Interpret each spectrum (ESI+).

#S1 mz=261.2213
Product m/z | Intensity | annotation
67.0547 | 318 | C5H7+
79.0546 | 383 | C6H7+
81.0701 | 436 | C6H9+
93.0701 | 682 | C7H9+
95.0857 | 412 | C7H11+
105.0701 | 176 | C8H9+
107.0857 | 539 | C8H11+
109.1013 | 183 | C8H13+
121.1014 | 498 | C9H13+
131.0857 | 206 | C10H11+
135.1170 | 399 | C10H15+
145.1015 | 205 | C11H13+
147.1170 | 183 | C11H15+
149.1328 | 337 | C11H17+
163.1485 | 254 | C12H19+ (C6H10O lost)
173.1329 | 194 | C13H17+ (C5H12O lost)
243.2111 | 463 | C18H27+ (H2O lost)
261.2214 | 999 | C18H29O+ precursor
What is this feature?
Composition C18H29O+; not identified further. Eluted at 3.9 min.

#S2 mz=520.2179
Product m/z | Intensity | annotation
99.0442 | 50 | C5H7O2+
105.0336 | 117 | C7H5O+
149.0601 | 999 | C9H9O2+
150.0634 | 87 | 
193.0863 | 138 | C11H13O3+
What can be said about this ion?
C26H34NO10+; most likely C26H30O10 as [M+NH4]+. No structure assigned. Eluted at 3.9 min.
Structure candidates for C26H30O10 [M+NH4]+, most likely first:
- O=C(CCC(=O)OCCOCCOC(=O)c1ccccc1)OCCOCCOC(=O)c1ccccc1 (in silico) (0.23)
- something else (0.77)

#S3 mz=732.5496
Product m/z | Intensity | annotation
57.0341 | 75 | C3H5O+
59.0497 | 999 | C3H7O+
115.0756 | 52 | C6H11O2+
117.0912 | 367 | C6H13O2+
175.1333 | 117 | C9H19O3+
Annotation?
C36H74O13, seen as [M+NH4]+; assigned to PPG (12), CC(O)COC(C)COC(C)COC(C)COC(C)COC(C)COC(C)COC(C)COC(C)COC(C)COC(C)COC(C)CO. Eluted at 3.9 min.
Structure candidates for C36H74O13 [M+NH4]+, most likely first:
- PPG (12), CC(O)COC(C)COC(C)COC(C)COC(C)COC(C)COC(C)COC(C)COC(C)COC(C)COC(C)COC(C)CO (0.95)
- something else (0.05)

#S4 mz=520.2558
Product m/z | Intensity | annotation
59.0497 | 393 | C3H7O+
105.0337 | 302 | C7H5O+
117.0912 | 197 | C6H13O2+
149.0237 | 42 | C8H5O3+
149.0600 | 56 | C9H9O2+
163.0757 | 999 | C10H11O2+
164.0791 | 102 | 
Best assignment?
C27H38NO9+; most likely C27H34O9 as [M+NH4]+. No structure assigned. Eluted at 3.9 min.

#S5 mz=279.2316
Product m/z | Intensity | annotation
57.0704 | 723 | C4H9+
67.0546 | 681 | C5H7+
69.0702 | 275 | C5H9+
71.0859 | 295 | C5H11+
79.0545 | 215 | C6H7+
81.0701 | 999 | C6H9+
83.0857 | 227 | C6H11+
93.0700 | 502 | C7H9+
95.0856 | 928 | C7H11+
107.0857 | 414 | C8H11+
109.1013 | 556 | C8H13+
121.1014 | 387 | C9H13+
123.1168 | 261 | C9H15+
127.1119 | 304 | C8H15O+
135.1170 | 339 | C10H15+
149.0236 | 909 | 
261.2214 | 231 | C18H29O+ (H2O lost)
279.2319 | 584 | C18H31O2+ precursor
Identity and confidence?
Composition C18H31O2+; not identified further. Eluted at 3.9 min.

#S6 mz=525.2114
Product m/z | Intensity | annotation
71.0495 | 152 | C4H7O+
71.0859 | 180 | C5H11+
81.0702 | 214 | C6H9+
89.0599 | 415 | C4H9O2+
93.0702 | 195 | C7H9+
95.0856 | 257 | C7H11+
99.0443 | 246 | C5H7O2+
107.0855 | 203 | C8H11+
109.0647 | 148 | C7H9O+
109.1014 | 206 | C8H13+
119.0861 | 141 | C9H11+
125.0963 | 239 | C8H13O+
127.1122 | 166 | C8H15O+
133.0862 | 260 | C6H13O3+
157.0838 | 540 | C6H14NaO3+
261.1099 | 460 | C13H18NaO4+
305.0995 | 328 | C14H18NaO6+
525.2132 | 999 | C27H34NaO9+ precursor
What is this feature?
C27H34NaO9+; most likely C27H34O9 as [M+Na]+. No structure assigned. Eluted at 4.0 min.

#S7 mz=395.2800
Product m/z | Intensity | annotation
57.0704 | 310 | C4H9+
71.0859 | 397 | C5H11+
81.0701 | 374 | C6H9+
89.0599 | 413 | 
93.0700 | 307 | C7H9+
95.0857 | 524 | C7H11+
97.0649 | 214 | C6H9O+
99.0442 | 349 | C5H7O2+
99.0805 | 373 | C6H11O+
107.0857 | 401 | C8H11+
109.1013 | 285 | C8H13+
125.0963 | 456 | C8H13O+
127.1119 | 247 | C8H15O+
133.0862 | 230 | 
133.1013 | 222 | C10H13+
149.0599 | 248 | C9H9O2+
163.0754 | 574 | C10H11O2+
395.2775 | 999 | C23H39O5+ precursor
What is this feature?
Ion formula probably C23H39O5+. Eluted at 4.0 min.

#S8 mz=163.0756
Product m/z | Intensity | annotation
105.0337 | 472 | C7H5O+ (C3H6O lost)
106.0370 | 33 | 
119.0493 | 526 | C8H7O+ (C2H4O lost)
120.0526 | 46 | 
163.0756 | 999 | C10H11O2+ precursor
Identity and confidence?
Composition C10H11O2+; not identified further. Possibly formed in the source. Eluted at 4.0 min.

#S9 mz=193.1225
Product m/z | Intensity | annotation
58.0656 | 222 | 
59.0497 | 79 | C3H7O+
81.0701 | 45 | C6H9+
93.0699 | 47 | C7H9+
95.0858 | 48 | C7H11+ (C5H6O2 lost)
105.0337 | 236 | C7H5O+ (C5H12O lost)
105.0700 | 54 | C8H9+ (C4H8O2 lost)
107.0856 | 41 | C8H11+ (C4H6O2 lost)
119.0858 | 44 | C9H11+ (C3H6O2 lost)
123.0439 | 69 | C7H7O2+ (C5H10 lost)
133.1013 | 91 | C10H13+ (C2H4O2 lost)
135.0443 | 705 | C8H7O2+ (C4H10 lost)
135.0806 | 67 | C9H11O+ (C3H6O lost)
135.1172 | 57 | C10H15+ (C2H2O2 lost)
147.1170 | 52 | C11H15+ (CH2O2 lost)
149.0600 | 234 | C9H9O2+ (C3H8 lost)
175.1484 | 38 | 
193.1226 | 999 | C12H17O2+ precursor
What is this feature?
C12H17O2+; most likely C12H16O2 as [M+H]+. No structure assigned. Eluted at 4.0 min.

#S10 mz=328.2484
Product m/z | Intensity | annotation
55.0184 | 265 | C3H3O+
55.0548 | 147 | C4H7+
67.0546 | 126 | C5H7+
69.0703 | 137 | C5H9+
81.0701 | 231 | C6H9+
93.0701 | 112 | C7H9+
95.0857 | 230 | C7H11+
97.1013 | 159 | C7H13+
105.0337 | 150 | C7H5O+
109.1014 | 135 | C8H13+
119.0494 | 316 | C8H7O+
125.0963 | 990 | C8H13O+
149.0600 | 746 | C9H9O2+
151.1121 | 128 | C10H15O+
163.0757 | 999 | C10H11O2+
275.2005 | 240 | C18H27O2+ (2 H2O + NH3 lost)
293.2112 | 274 | C18H29O3+ (H2O + NH3 lost)
311.2217 | 127 | C18H31O4+ (NH3 lost)
Annotation?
Composition C18H34NO4+; not identified further. Eluted at 4.0 min.

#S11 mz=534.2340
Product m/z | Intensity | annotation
105.0336 | 124 | C7H5O+
113.0598 | 42 | C6H9O2+
149.0600 | 999 | C9H9O2+
150.0634 | 86 | 
193.0862 | 188 | C11H13O3+
What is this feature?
C27H36NO10+; most likely C27H32O10 as [M+NH4]+. No structure assigned. Eluted at 4.0 min.
Structure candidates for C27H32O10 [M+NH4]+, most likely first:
- O=C(CCCC(=O)OCCOCCOC(=O)c1ccccc1)OCCOCCOC(=O)c1ccccc1 (in silico) (0.20)
- something else (0.80)

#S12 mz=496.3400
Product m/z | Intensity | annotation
60.0813 | 47 | C3H10N+
86.0966 | 174 | C5H12N+
104.1071 | 899 | C5H14NO+
105.1104 | 41 | 
125.0001 | 61 | C2H6O4P+
184.0736 | 999 | C5H15NO4P+
185.0772 | 47 | 
478.3293 | 50 | C24H49NO6P+ (H2O lost)
496.3415 | 125 | C24H51NO7P+ precursor
Which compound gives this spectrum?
[M+H]+ of LPC 16:0, C24H50NO7P (rule-based lipid annotation). Eluted at 4.0 min.

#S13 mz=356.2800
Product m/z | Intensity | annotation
57.0705 | 414 | C4H9+
67.0547 | 560 | C5H7+
69.0703 | 385 | C5H9+
81.0702 | 999 | C6H9+
83.0857 | 436 | C6H11+
93.0701 | 542 | C7H9+
95.0857 | 889 | C7H11+
97.1013 | 404 | C7H13+
107.0858 | 506 | C8H11+
109.1014 | 554 | C8H13+
121.1014 | 661 | C9H13+
123.1170 | 292 | C9H15+
135.1171 | 330 | C10H15+
153.1279 | 288 | C10H17O+
156.9900 | 758 | 
213.0527 | 464 | 
303.2317 | 353 | C20H31O2+ (2 H2O + NH3 lost)
321.2437 | 858 | C20H33O3+ (H2O + NH3 lost)
Annotation?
C20H38NO4+; most likely C20H34O4 as [M+NH4]+. No structure assigned. Eluted at 4.1 min.

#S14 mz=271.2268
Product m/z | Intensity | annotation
57.0704 | 919 | C4H9+
67.0547 | 389 | C5H7+
69.0703 | 907 | C5H9+
71.0495 | 422 | C4H7O+
71.0859 | 485 | C5H11+
81.0701 | 875 | C6H9+
83.0858 | 902 | C6H11+
85.0650 | 985 | C5H9O+
95.0857 | 937 | C7H11+
97.1014 | 766 | C7H13+
99.0806 | 495 | C6H11O+
109.1013 | 587 | C8H13+
111.1170 | 393 | C8H15+
121.1013 | 401 | C9H13+
123.1170 | 421 | C9H15+
135.1171 | 445 | C10H15+
217.1956 | 506 | C16H25+ (3 H2O lost)
271.2268 | 999 | C16H31O3+ precursor
What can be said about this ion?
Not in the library, but it fragments like FA 18:2;O offset by -26.0157 = -C2H2. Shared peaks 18, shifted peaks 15. So [M+H]+ of C16H30O3. Probably C2H2 fewer; the site is not known. Treat the relationship as a lead only. Eluted at 4.1 min.

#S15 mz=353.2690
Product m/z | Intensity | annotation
57.0704 | 638 | C4H9+
67.0546 | 608 | C5H7+
69.0703 | 313 | C5H9+
71.0859 | 435 | C5H11+
81.0701 | 999 | C6H9+
89.0598 | 305 | 
93.0701 | 358 | C7H9+
95.0857 | 997 | C7H11+
107.0856 | 331 | C8H11+
109.1014 | 606 | C8H13+
121.1014 | 357 | C9H13+
123.1169 | 315 | C9H15+
127.1120 | 297 | C8H15O+
135.1171 | 362 | C10H15+
169.1226 | 761 | C10H17O2+
183.1382 | 339 | C11H19O2+
279.2320 | 441 | C18H31O2+ (C3H6O2 lost)
353.2692 | 456 | C21H37O4+ precursor
What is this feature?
Composition C21H37O4+; not identified further. Eluted at 4.1 min.

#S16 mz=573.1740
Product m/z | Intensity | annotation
89.0599 | 25 | C4H9O2+
105.0336 | 15 | C7H5O+
133.0859 | 6 | C6H13O3+
149.0601 | 32 | C9H9O2+
233.0786 | 130 | C11H14NaO4+
234.0822 | 6 | 
381.0963 | 27 | 
451.1392 | 21 | 
573.1741 | 999 | C30H30NaO10+ precursor
Annotation?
C30H30NaO10+; most likely C30H30O10 as [M+Na]+. No structure assigned. Eluted at 4.2 min.
Structure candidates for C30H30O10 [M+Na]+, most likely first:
- O=C(OCCOCCOC(=O)c1ccccc1C(=O)OCCOCCOC(=O)c1ccccc1)c1ccccc1 (in silico) (0.21)
- something else (0.79)

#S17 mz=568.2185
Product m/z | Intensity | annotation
105.0336 | 146 | C7H5O+
149.0600 | 999 | C9H9O2+
150.0633 | 84 | 
193.0862 | 218 | C11H13O3+
What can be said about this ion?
C30H34NO10+; most likely C30H30O10 as [M+NH4]+. No structure assigned. Eluted at 4.2 min.
Structure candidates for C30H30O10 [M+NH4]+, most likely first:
- O=C(OCCOCCOC(=O)c1ccccc1C(=O)OCCOCCOC(=O)c1ccccc1)c1ccccc1 (in silico) (0.19)
- something else (0.81)

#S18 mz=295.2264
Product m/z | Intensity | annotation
67.0547 | 226 | C5H7+
71.0859 | 481 | C5H11+
79.0545 | 228 | C6H7+
81.0702 | 363 | C6H9+
91.0544 | 135 | C7H7+
93.0701 | 425 | C7H9+
95.0857 | 280 | C7H11+
99.0806 | 401 | C6H11O+
107.0857 | 295 | C8H11+
119.0858 | 129 | C9H11+
121.1014 | 344 | C9H13+
135.1171 | 423 | C10H15+
149.1328 | 133 | C11H17+
151.1121 | 155 | C10H15O+
161.1328 | 136 | C12H17+
179.1434 | 999 | C12H19O+
180.1468 | 138 | 
277.2162 | 340 | C18H29O2+ (H2O lost)
Which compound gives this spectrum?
[M+H]+ of FA 18:3;O, C18H30O3; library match, given at the level the spectrum supports. Eluted at 4.2 min.

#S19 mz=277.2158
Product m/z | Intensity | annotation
67.0547 | 394 | C5H7+
71.0859 | 578 | C5H11+
79.0545 | 489 | C6H7+
81.0701 | 610 | C6H9+
91.0544 | 246 | C7H7+
93.0701 | 999 | C7H9+
95.0857 | 441 | C7H11+
99.0806 | 409 | C6H11O+
105.0701 | 227 | C8H9+
107.0857 | 654 | C8H11+
119.0858 | 216 | C9H11+
121.1014 | 639 | C9H13+
133.1015 | 214 | C10H13+
135.1171 | 755 | C10H15+
149.1328 | 268 | C11H17+
161.1328 | 233 | C12H17+
179.1434 | 908 | C12H19O+ (C6H10O lost)
277.2163 | 810 | C18H29O2+ precursor
Annotation?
Composition C18H29O2+; not identified further. Eluted at 4.2 min.

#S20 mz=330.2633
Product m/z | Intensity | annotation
55.0548 | 291 | C4H7+
57.0704 | 550 | C4H9+
67.0547 | 420 | C5H7+
69.0703 | 298 | C5H9+
81.0701 | 441 | C6H9+
83.0857 | 323 | C6H11+
93.0701 | 318 | C7H9+
95.0857 | 372 | C7H11+
97.1014 | 753 | C7H13+
107.0857 | 420 | C8H11+
109.1014 | 465 | C8H13+
121.1014 | 270 | C9H13+
125.0963 | 836 | C8H13O+
127.1119 | 387 | C8H15O+
189.1125 | 648 | C9H17O4+
277.2162 | 999 | C18H29O2+ (2 H2O + NH3 lost)
278.2197 | 238 | 
295.2267 | 546 | C18H31O3+ (H2O + NH3 lost)
Annotation?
C18H36NO4+; most likely C18H32O4 as [M+NH4]+. No structure assigned. Eluted at 4.2 min.

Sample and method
Species: Homo sapiens
Instrument: Q Exactive
Time: day 3
Material: oral cavity swab
Method: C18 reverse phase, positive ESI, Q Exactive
Extract: ethanol-water (9:1)
